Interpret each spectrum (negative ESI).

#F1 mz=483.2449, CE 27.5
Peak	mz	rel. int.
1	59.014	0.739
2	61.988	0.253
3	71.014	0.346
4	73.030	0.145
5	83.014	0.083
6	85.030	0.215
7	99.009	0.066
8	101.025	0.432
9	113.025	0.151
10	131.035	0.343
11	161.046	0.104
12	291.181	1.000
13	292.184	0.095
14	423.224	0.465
Ion formula C21H39O12-; adduct and structure open. Estimated probability 0.99.
Fragment ions: 59.014 = C2H3O2-; 71.014 = C3H3O2-; 73.030 = C3H5O2-; 83.014 = C4H3O2-; 85.030 = C4H5O2-; 99.009 = C4H3O3-; 101.025 = C4H5O3-; 113.025 = C5H5O3-; 131.035 = C5H7O4-; 161.046 = C6H9O5-; 291.181 = C14H27O6-; 423.224 = C19H35O10-

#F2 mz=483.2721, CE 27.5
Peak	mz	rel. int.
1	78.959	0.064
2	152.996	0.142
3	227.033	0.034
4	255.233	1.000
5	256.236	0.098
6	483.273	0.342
lysophosphatidylglycerol; LPG 16:0; C22H45O9P; [M-H]-.
Fragment ions: 78.959 = O3P-; 152.996 = C3H6O5P-; 255.233 = C16H31O2-; 483.273 = C22H44O9P- precursor

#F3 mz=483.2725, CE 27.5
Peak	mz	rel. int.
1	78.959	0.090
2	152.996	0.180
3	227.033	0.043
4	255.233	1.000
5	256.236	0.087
lysophosphatidylglycerol; LPG 16:0; C22H45O9P; [M-H]-.
Fragment ions: 78.959 = O3P-; 152.996 = C3H6O5P-; 227.033 = C6H12O7P-; 255.233 = C16H31O2-

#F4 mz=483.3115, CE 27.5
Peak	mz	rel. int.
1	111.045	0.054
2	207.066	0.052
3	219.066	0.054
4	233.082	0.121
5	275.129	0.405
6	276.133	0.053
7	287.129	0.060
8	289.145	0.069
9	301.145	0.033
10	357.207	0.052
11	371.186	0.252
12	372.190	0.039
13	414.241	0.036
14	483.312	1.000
C30H43O5-; most likely C30H44O5 as [M-H]-. No structure assigned. Estimated probability 0.97.
Fragment ions: 111.045 = C6H7O2-; 207.066 = C11H11O4-; 219.066 = C12H11O4-; 233.082 = C13H13O4-; 275.129 = C16H19O4-; 287.129 = C17H19O4-; 289.145 = C17H21O4-; 301.145 = C18H21O4-; 357.207 = C22H29O4-; 371.186 = C22H27O5-; 483.312 = C30H43O5- precursor
Ranked candidates for C30H44O5 [M-H]-: C=C(C)C1CCC(C)(O)C1CC1=C(O)C(CC=C(C)C)(CC=C(C)C)C(=O)C(C(=O)C(C)C)=C1O 13%; CC(C)=CCCC1(C)C(O)CC2(CC=C(C)C)C(=O)C1(C(=O)C(C)C)C(=O)C(CC=C(C)C)=C2O 5%; CC(C)=CCC1(CC=C(C)C)C(=O)C(C(=O)C(C)C)=C(O)C(C2CC3(C(C)C)CCC2(C)O3)=C1O 4%; C=C(C)C1CCC(C)(O)C(C2=C(O)C(CC=C(C)C)(CC=C(C)C)C(=O)C(C(=O)C(C)C)=C2O)C1 3%; other 75%

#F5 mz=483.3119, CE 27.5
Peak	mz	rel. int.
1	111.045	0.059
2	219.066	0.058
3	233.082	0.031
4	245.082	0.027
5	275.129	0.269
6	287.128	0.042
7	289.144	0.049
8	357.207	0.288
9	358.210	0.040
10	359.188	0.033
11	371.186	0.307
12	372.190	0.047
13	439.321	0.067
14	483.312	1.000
C30H43O5-; most likely C30H44O5 as [M-H]-. No structure assigned. Estimated probability 0.99.
Fragment ions: 111.045 = C6H7O2-; 219.066 = C12H11O4-; 233.082 = C13H13O4-; 245.082 = C14H13O4-; 275.129 = C16H19O4-; 287.128 = C17H19O4-; 289.144 = C17H21O4-; 357.207 = C22H29O4-; 359.188 = C21H27O5-; 371.186 = C22H27O5-; 439.321 = C29H43O3-; 483.312 = C30H43O5- precursor

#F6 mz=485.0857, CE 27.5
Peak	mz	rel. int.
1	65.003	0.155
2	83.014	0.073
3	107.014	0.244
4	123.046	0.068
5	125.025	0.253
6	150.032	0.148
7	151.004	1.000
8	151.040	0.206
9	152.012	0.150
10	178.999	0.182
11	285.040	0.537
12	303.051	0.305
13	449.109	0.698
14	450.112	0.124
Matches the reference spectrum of Astilbin. Formula C21H22O11, ion [M+Cl]-, structure CC1OC(OC2C(=O)c3c(O)cc(O)cc3OC2c2ccc(O)c(O)c2)C(O)C(O)C1O. Stereochemistry is not determined.
Fragment ions: 65.003 = C4HO-; 83.014 = C4H3O2-; 123.046 = C7H7O2-; 125.025 = C6H5O3-; 150.032 = C8H6O3-•; 151.040 = C8H7O3-; 152.012 = C7H4O4-•; 285.040 = C15H9O6-; 303.051 = C15H11O7-; 449.109 = C21H21O11-

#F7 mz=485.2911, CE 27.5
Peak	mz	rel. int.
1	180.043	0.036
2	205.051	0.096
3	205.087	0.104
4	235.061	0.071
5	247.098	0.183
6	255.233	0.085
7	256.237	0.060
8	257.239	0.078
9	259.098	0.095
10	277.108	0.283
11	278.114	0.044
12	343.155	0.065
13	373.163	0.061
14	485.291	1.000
Tentative composition C29H41O6-. Estimated probability 0.85.
Fragment ions: 180.043 = C9H8O4-•; 205.051 = C11H9O4-; 205.087 = C12H13O3-; 235.061 = C12H11O5-; 247.098 = C14H15O4-; 255.233 = C16H31O2-; 259.098 = C15H15O4-; 277.108 = C15H17O5-; 343.155 = C20H23O5-; 485.291 = C29H41O6- precursor

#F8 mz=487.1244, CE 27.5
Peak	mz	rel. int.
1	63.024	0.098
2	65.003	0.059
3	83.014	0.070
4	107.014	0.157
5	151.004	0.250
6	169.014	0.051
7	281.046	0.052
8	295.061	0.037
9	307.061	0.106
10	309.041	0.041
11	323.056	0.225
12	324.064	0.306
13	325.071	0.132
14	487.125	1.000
C24H23O11-; most likely C24H24O11 as [M-H]-. No structure assigned. Estimated probability 0.99.
Fragment ions: 63.024 = C5H3-; 65.003 = C4HO-; 83.014 = C4H3O2-; 169.014 = C7H5O5-; 281.046 = C16H9O5-; 295.061 = C17H11O5-; 307.061 = C18H11O5-; 309.041 = C17H9O6-; 323.056 = C18H11O6-; 324.064 = C18H12O6-•; 487.125 = C24H23O11- precursor

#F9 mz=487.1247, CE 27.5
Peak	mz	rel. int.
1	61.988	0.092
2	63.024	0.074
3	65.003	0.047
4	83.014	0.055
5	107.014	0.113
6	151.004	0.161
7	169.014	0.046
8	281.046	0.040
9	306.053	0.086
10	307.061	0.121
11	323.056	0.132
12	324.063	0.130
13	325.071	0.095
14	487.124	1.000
Ion formula C24H23O11-; adduct and structure open. Estimated probability 1.00.
Fragment ions: 63.024 = C5H3-; 65.003 = C4HO-; 83.014 = C4H3O2-; 169.014 = C7H5O5-; 281.046 = C16H9O5-; 306.053 = C18H10O5-•; 307.061 = C18H11O5-; 323.056 = C18H11O6-; 324.063 = C18H12O6-•; 325.071 = C18H13O6-; 487.124 = C24H23O11- precursor

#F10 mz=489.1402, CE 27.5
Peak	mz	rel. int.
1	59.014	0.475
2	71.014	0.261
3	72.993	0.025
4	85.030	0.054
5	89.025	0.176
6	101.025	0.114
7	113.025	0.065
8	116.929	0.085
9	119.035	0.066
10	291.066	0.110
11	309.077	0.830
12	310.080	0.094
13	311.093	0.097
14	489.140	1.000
C24H25O11-; most likely C24H26O11 as [M-H]-. No structure assigned. Estimated probability 0.99.
Fragment ions: 59.014 = C2H3O2-; 71.014 = C3H3O2-; 85.030 = C4H5O2-; 89.025 = C3H5O3-; 101.025 = C4H5O3-; 113.025 = C5H5O3-; 119.035 = C4H7O4-; 291.066 = C18H11O4-; 309.077 = C18H13O5-; 311.093 = C18H15O5-; 489.140 = C24H25O11- precursor

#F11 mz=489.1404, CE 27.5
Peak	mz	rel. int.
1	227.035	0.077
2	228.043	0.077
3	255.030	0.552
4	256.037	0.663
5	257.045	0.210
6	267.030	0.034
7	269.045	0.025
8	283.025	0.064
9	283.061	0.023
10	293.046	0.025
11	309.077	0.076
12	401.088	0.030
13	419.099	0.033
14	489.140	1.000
C24H25O11-; most likely C24H26O11 as [M-H]-. No structure assigned. Likely class: Benzopyrans. Estimated probability 1.00.
Fragment ions: 227.035 = C13H7O4-; 228.043 = C13H8O4-•; 256.037 = C14H8O5-•; 309.077 = C18H13O5-; 401.088 = C20H17O9-; 419.099 = C20H19O10-; 489.140 = C24H25O11- precursor

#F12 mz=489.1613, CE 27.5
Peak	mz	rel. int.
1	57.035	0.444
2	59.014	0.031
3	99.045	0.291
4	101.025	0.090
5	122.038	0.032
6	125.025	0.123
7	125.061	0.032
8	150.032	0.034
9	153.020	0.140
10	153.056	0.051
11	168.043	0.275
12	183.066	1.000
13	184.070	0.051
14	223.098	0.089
Ion formula C21H29O13-; adduct and structure open. Likely class: Saccharolipids. Estimated probability 1.00.
Fragment ions: 57.035 = C3H5O-; 99.045 = C5H7O2-; 101.025 = C4H5O3-; 125.025 = C6H5O3-; 153.020 = C7H5O4-; 153.056 = C8H9O3-; 168.043 = C8H8O4-•; 183.066 = C9H11O4-; 223.098 = C12H15O4-

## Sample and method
Species named by the depositors: Hypericum longistylum
Mass spectrometer: Q Exactive
Data set: Reference metabolome of Hypericum longistylum, several tissues, redundant spectra removed
